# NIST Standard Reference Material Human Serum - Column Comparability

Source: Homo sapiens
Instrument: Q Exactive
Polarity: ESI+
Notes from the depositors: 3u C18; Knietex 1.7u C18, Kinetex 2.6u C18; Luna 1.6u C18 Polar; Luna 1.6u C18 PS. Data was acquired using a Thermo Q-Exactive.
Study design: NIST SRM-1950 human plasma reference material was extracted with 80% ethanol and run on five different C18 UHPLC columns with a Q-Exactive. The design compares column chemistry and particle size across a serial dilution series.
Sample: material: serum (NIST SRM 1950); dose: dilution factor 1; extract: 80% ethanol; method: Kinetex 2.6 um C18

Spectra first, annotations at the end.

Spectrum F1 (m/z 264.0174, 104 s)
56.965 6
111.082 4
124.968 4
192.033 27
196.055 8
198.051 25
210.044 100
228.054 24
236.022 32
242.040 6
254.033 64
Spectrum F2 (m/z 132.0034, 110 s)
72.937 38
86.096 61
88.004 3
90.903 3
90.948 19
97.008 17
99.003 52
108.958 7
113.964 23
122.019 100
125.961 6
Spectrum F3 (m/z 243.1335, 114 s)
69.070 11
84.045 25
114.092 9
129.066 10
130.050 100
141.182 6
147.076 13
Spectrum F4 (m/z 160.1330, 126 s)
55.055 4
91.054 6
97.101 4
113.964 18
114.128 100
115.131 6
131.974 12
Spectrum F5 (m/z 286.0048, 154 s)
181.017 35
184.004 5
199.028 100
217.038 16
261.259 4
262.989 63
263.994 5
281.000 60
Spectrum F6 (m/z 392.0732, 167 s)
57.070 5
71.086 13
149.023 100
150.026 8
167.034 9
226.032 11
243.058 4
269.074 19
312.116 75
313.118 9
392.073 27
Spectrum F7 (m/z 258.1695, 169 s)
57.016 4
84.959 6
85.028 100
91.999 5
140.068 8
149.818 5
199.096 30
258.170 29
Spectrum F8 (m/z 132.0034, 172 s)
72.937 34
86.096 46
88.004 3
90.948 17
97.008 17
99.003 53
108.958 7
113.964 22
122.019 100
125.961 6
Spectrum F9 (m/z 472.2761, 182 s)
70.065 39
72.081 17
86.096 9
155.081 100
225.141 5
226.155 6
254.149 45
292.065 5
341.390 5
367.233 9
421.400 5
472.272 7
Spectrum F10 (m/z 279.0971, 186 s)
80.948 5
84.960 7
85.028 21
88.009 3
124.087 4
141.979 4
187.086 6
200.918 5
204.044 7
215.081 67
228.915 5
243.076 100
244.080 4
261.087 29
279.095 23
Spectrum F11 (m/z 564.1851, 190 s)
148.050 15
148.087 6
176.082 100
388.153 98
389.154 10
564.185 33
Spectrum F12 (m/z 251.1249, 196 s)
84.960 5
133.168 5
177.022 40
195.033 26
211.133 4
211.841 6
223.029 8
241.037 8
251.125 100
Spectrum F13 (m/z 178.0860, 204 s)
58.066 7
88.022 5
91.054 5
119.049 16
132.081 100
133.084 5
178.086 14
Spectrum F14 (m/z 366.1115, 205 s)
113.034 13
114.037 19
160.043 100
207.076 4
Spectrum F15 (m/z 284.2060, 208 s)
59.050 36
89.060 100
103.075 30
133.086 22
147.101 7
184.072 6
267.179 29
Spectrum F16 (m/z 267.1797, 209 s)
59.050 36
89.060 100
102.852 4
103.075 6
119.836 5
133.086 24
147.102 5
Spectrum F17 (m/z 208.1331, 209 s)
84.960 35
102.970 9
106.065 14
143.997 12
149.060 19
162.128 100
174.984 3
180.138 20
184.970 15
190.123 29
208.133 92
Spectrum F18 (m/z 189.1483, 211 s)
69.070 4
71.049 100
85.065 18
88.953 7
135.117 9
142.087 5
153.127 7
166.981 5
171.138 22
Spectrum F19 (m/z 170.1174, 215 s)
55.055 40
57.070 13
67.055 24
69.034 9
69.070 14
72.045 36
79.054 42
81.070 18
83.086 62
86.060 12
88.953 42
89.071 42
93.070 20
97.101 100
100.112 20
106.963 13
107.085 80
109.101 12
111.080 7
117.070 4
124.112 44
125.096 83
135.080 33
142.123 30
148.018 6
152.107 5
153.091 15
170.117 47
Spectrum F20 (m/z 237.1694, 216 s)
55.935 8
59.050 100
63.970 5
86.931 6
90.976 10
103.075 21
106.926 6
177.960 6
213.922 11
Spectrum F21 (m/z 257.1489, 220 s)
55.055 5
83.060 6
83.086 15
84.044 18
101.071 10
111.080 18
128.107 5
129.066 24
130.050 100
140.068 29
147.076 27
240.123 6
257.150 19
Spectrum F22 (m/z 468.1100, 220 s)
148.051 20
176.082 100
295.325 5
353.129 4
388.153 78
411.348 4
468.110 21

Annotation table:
F1 (264.0174): No annotation.
F2 (132.0034): Unassigned.
F3 (243.1335): C11H19N2O4+; most likely C11H18N2O4 as [M+H]+. No structure assigned. Likely class: Carboxylic acids and derivatives. Estimated probability 0.73.
Assigned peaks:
147.076 = C5H11N2O3+ (C6H8O lost)
130.050 = C5H8NO3+ (C6H11NO lost)
129.066 = C5H9N2O2+ (C6H10O2 lost)
114.092 = C6H12NO+ (C5H7NO3 lost)
84.045 = C4H6NO+ (C7H13NO3 lost)
69.070 = C5H9+ (C6H10N2O4 lost)
F4 (160.1330): The ion is C8H18NO2+. Likely class: Carboxylic acids and derivatives.
Assigned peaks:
114.128 = C7H16N+ (CH2O2 lost)
F5 (286.0048): Unknown.
F6 (392.0732): C17H18N3O4S2+; most likely C17H17N3O4S2 as [M+H]+. No structure assigned. Likely class: Benzothiazepines.
Assigned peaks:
392.073 = C17H18N3O4S2+ (precursor)
312.116 = C17H18N3OS+ (SO3 lost)
269.074 = C15H13N2OS+ (C2H5NO3S lost)
243.058 = C13H11N2OS+ (C4H7NO3S lost)
167.034 = C8H7O4+
149.023 = C8H5O3+
71.086 = C5H11+
57.070 = C4H9+
Ranked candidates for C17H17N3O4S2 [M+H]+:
O=S(=O)(O)Oc1ccc2c(c1)Sc1ccccc1C(N1CCNCC1)=N2 (in silico) (0.18)
other (0.82)
F7 (258.1695): The ion is C13H24NO4+. Likely class: Fatty Acyls.
Assigned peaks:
258.170 = C13H24NO4+ (precursor)
199.096 = C10H15O4+ (C3H9N lost)
85.028 = C4H5O2+ (C9H19NO2 lost)
F8 (132.0034): No annotation.
F9 (472.2761): C21H38N5O7+; most likely C21H37N5O7 as [M+H]+. No structure assigned. Likely class: Polypeptides.
Assigned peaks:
472.272 = C21H38N5O7+ (precursor)
367.233 = C18H31N4O4+ (C3H7NO3 lost)
254.149 = C12H20N3O3+
226.155 = C11H20N3O2+
155.081 = C7H11N2O2+
86.096 = C5H12N+
72.081 = C4H10N+
70.065 = C4H8N+
Ranked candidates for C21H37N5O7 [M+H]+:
CCC(C)C(NC(=O)C(NC(=O)CNC(=O)C1CCCN1)C(C)C)C(=O)NC(CO)C(=O)O (in silico) (0.10)
CC(C)CC(NC(=O)C(NC(=O)CNC(=O)C1CCCN1)C(C)C)C(=O)NC(CO)C(=O)O (in silico) (0.04)
other (0.86)
F10 (279.0971): Formula C13H14N2O5 ([M+H]+), rings plus double bonds: 8. No structure assigned.
Assigned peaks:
279.095 = C13H15N2O5+ (precursor)
261.087 = C13H13N2O4+ (H2O lost)
243.076 = C13H11N2O3+ (2 H2O lost)
215.081 = C12H11N2O2+ (CH2O2 + H2O lost)
187.086 = C11H11N2O+ (C2H4O4 lost)
85.028 = C4H5O2+ (C9H10N2O3 lost)
F11 (564.1851): C25H31ClN5O8+; most likely C25H30ClN5O8 as [M+H]+. No structure assigned. Likely class: Diazinanes.
Assigned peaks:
564.185 = C25H31ClN5O8+ (precursor)
388.153 = C19H23ClN5O2+ (C6H8O6 lost)
176.082 = C9H10N3O+
148.087 = C8H10N3+
148.050 = C7H6N3O+
Ranked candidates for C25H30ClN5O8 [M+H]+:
O=C(O)C1OC(Oc2ccc(N3CCN(CCCn4nc5ccccn5c4=O)CC3)cc2Cl)C(O)C(O)C1O (in silico) (0.21)
other (0.79)
F12 (251.1249): No confident match or formula.
F13 (178.0860): C10H12NO2+; most likely C10H11NO2 as [M+H]+. No structure assigned. Estimated probability 0.95.
Assigned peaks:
178.086 = C10H12NO2+ (precursor)
132.081 = C9H10N+ (CH2O2 lost)
119.049 = C8H7O+ (C2H5NO lost)
91.054 = C7H7+ (C3H5NO2 lost)
58.066 = C3H8N+ (C7H4O2 lost)
Ranked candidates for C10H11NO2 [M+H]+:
1,2,3,4-Tetrahydroisoquinoline-3-carboxylic acid, O=C(O)C1Cc2ccccc2CN1 (0.07)
O=C(O)C1NCCc2ccccc21 (0.03)
other (0.90)
F14 (366.1115): C16H20N3O5S+; most likely C16H19N3O5S as [M+H]+. No structure assigned. Likely class: Peptidomimetics.
Assigned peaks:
207.076 = C10H11N2O3+ (C6H9NO2S lost)
160.043 = C6H10NO2S+
114.037 = C5H8NS+
113.034 = C4H5N2O2+
Ranked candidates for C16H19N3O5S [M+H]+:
amoxicillin diketopiperazine, CC1(C)SC(C2NC(=O)C(c3ccc(O)cc3)NC2=O)NC1C(=O)O (0.18)
other (0.82)
F15 (284.2060): C12H30NO6+; most likely C12H26O6 as [M+NH4]+. No structure assigned. Likely class: Organooxygen compounds. Estimated probability 0.99.
Assigned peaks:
267.179 = C12H27O6+ (NH3 lost)
147.101 = C7H15O3+ (C5H15NO3 lost)
133.086 = C6H13O3+ (C6H17NO3 lost)
103.075 = C5H11O2+ (C7H19NO4 lost)
89.060 = C4H9O2+ (C8H21NO4 lost)
59.050 = C3H7O+
Ranked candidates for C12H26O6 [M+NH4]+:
CC(CO)OCC(C)OCCOCCOCCO (in silico) (0.05)
CC(O)COC(C)COCCOCCOCCO (in silico) (0.05)
COCCOCCOCCOCCOC(C)CO (0.03)
other (0.87)
F16 (267.1797): The ion is C12H27O6+. Likely class: Organooxygen compounds. Estimated probability 1.00. May be an in-source fragment of F15.
Assigned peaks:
147.102 = C7H15O3+ (C5H12O3 lost)
133.086 = C6H13O3+ (C6H14O3 lost)
103.075 = C5H11O2+ (C7H16O4 lost)
89.060 = C4H9O2+ (C8H18O4 lost)
59.050 = C3H7O+
F17 (208.1331): The ion is C12H18NO2+. Likely class: Pyridines and derivatives.
Assigned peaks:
208.133 = C12H18NO2+ (precursor)
190.123 = C12H16NO+ (H2O lost)
180.138 = C11H18NO+ (CO lost)
162.128 = C11H16N+ (CH2O2 lost)
149.060 = C9H9O2+ (C3H9N lost)
106.065 = C7H8N+ (C5H10O2 lost)
F18 (189.1483): C10H21O3+; most likely C10H20O3 as [M+H]+. No structure assigned. Estimated probability 0.92.
Assigned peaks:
171.138 = C10H19O2+ (H2O lost)
153.127 = C10H17O+ (2 H2O lost)
135.117 = C10H15+ (3 H2O lost)
85.065 = C5H9O+ (C5H12O2 lost)
71.049 = C4H7O+ (C6H14O2 lost)
69.070 = C5H9+ (C5H12O3 lost)
F19 (170.1174): The ion is C9H16NO2+.
Assigned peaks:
170.117 = C9H16NO2+ (precursor)
153.091 = C9H13O2+ (NH3 lost)
152.107 = C9H14NO+ (H2O lost)
142.123 = C8H16NO+ (CO lost)
135.080 = C9H11O+ (H2O + NH3 lost)
125.096 = C8H13O+ (CH3NO lost)
124.112 = C8H14N+ (CH2O2 lost)
111.080 = C7H11O+ (C2H5NO lost)
109.101 = C8H13+ (CH3NO2 lost)
107.085 = C8H11+ (CH5NO2 lost)
100.112 = C6H14N+ (C3H2O2 lost)
97.101 = C7H13+ (C2H3NO2 lost)
93.070 = C7H9+ (C2H7NO2 lost)
86.060 = C4H8NO+ (C5H8O lost)
83.086 = C6H11+ (C3H5NO2 lost)
81.070 = C6H9+ (C3H7NO2 lost)
79.054 = C6H7+ (C3H9NO2 lost)
72.045 = C3H6NO+ (C6H10O lost)
69.070 = C5H9+ (C4H7NO2 lost)
69.034 = C4H5O+ (C5H11NO lost)
67.055 = C5H7+ (C4H9NO2 lost)
57.070 = C4H9+ (C5H7NO2 lost)
55.055 = C4H7+ (C5H9NO2 lost)
F20 (237.1694): C11H25O5+; most likely C11H24O5 as [M+H]+. No structure assigned. Likely class: Organooxygen compounds. Estimated probability 0.96.
Assigned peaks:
103.075 = C5H11O2+ (C6H14O3 lost)
59.050 = C3H7O+ (C8H18O4 lost)
Ranked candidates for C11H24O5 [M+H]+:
1-[1-[2-(2-methoxyethoxy)ethoxy]propan-2-yloxy]propan-2-ol, COCCOCCOCC(C)OCC(C)O (0.11)
COCCOCCOCC(C)OCCOC (in silico) (0.06)
COCCOCCCOCCOCCOC (in silico) (0.04)
2-[2-[2-(2-methoxyethoxy)ethoxy]propoxy]propan-1-ol, COCCOCCOC(C)COC(C)CO (0.04)
other (0.75)
F21 (257.1489): C12H21N2O4+; most likely C12H20N2O4 as [M+H]+. No structure assigned.
Assigned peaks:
257.150 = C12H21N2O4+ (precursor)
240.123 = C12H18NO4+ (NH3 lost)
147.076 = C5H11N2O3+ (C7H10O lost)
130.050 = C5H8NO3+ (C7H13NO lost)
129.066 = C5H9N2O2+ (C7H12O2 lost)
128.107 = C7H14NO+ (C5H7NO3 lost)
111.080 = C7H11O+ (C5H10N2O3 lost)
101.071 = C4H9N2O+ (C8H12O3 lost)
84.044 = C4H6NO+ (C8H15NO3 lost)
83.086 = C6H11+ (C6H10N2O4 lost)
83.060 = C4H7N2+ (C8H14O4 lost)
55.055 = C4H7+
Ranked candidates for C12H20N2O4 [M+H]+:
N(2)-[(2E)-3-methylhex-2-enoyl]-glutamine, CCCC(C)=CC(=O)NC(CCC(N)=O)C(=O)O (0.17)
5-amino-2-(hept-2-enoylamino)-5-oxopentanoic acid, CCCCC=CC(=O)NC(CCC(N)=O)C(=O)O (in silico) (0.06)
other (0.77)
F22 (468.1100): C19H23ClN5O5S+; most likely C19H22ClN5O5S as [M+H]+. No structure assigned. Likely class: Diazinanes.
Assigned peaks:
468.110 = C19H23ClN5O5S+ (precursor)
388.153 = C19H23ClN5O2+ (SO3 lost)
176.082 = C9H10N3O+
148.051 = C7H6N3O+
Ranked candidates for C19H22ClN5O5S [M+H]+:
O=c1n(CCCN2CCN(c3ccc(OS(=O)(=O)O)c(Cl)c3)CC2)nc2ccccn12 (in silico) (0.14)
O=c1n(CCCN2CCN(c3ccc(Cl)c(OS(=O)(=O)O)c3)CC2)nc2ccccn12 (in silico) (0.08)
other (0.78)
